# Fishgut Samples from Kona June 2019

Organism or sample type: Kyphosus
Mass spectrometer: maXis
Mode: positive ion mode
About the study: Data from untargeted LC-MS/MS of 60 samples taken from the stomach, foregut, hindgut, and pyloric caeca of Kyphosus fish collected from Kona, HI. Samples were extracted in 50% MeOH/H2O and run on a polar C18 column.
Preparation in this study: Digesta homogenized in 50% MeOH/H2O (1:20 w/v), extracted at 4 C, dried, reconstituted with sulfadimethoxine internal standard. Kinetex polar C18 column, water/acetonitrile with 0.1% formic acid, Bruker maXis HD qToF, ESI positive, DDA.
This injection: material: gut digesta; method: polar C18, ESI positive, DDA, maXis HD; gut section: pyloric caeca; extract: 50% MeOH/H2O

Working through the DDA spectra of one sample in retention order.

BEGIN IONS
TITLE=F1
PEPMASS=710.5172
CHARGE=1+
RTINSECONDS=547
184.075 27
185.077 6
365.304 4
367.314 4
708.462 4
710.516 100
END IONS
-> Lipid: PC O-32:5 (C40H72NO7P, [M+H]+). Only the total of carbons and double bonds is known.
Assigned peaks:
- 710.516 = C40H73NO7P+ precursor
- 184.075 = C5H15NO4P+

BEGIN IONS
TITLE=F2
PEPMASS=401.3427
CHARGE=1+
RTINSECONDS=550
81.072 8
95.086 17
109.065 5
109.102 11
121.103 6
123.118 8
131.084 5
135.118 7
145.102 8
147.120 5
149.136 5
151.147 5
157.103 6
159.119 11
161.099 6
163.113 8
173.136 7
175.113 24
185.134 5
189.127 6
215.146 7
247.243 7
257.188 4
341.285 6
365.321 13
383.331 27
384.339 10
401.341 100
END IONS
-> C27H45O2+; most likely C27H44O2 as [M+H]+. No structure assigned. Class: Steroids and steroid derivatives.
Assigned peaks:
- 401.341 = C27H45O2+ precursor
- 384.339 = C27H44O+•
- 383.331 = C27H43O+ (H2O lost)
- 365.321 = C27H41+ (2 H2O lost)
- 341.285 = C24H37O+ (C3H8O lost)
- 247.243 = C18H31+ (C9H14O2 lost)
- 215.146 = C15H19O+ (C12H26O lost)
- 189.127 = C13H17O+
- 185.134 = C14H17+
- 175.113 = C12H15O+
- 163.113 = C11H15O+
- 159.119 = C12H15+
- 157.103 = C12H13+
- 145.102 = C11H13+
- 135.118 = C10H15+
- 123.118 = C9H15+
- 109.102 = C8H13+
- 109.065 = C7H9O+
- 95.086 = C7H11+
Structure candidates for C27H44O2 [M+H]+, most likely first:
- 7-Oxocholesterol, CC(C)CCCC(C)C1CCC2C3C(=O)C=C4CC(O)CCC4(C)C3CCC12C: 30%
- CC(C)CCCC(C)C1CCC2C3C(C=O)=C4CC(O)CCC4(C)C3CCC12C: 5%
- alfacalcidol, C=C1C(=CC=C2CCCC3(C)C2CCC3C(C)CCCC(C)C)CC(O)CC1O: 5%
- none of these: 60%

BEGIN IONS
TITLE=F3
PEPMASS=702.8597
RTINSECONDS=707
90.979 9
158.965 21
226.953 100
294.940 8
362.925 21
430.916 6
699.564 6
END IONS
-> Unassigned.

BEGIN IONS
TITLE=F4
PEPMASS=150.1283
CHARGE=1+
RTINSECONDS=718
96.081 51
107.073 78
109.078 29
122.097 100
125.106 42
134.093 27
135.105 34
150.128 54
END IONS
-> The ion is C10H16N+.
Assigned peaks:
- 150.128 = C10H16N+ precursor
- 135.105 = C9H13N+•
- 122.097 = C8H12N+ (C2H4 lost)
- 107.073 = C7H9N+•
- 96.081 = C6H10N+ (C4H6 lost)
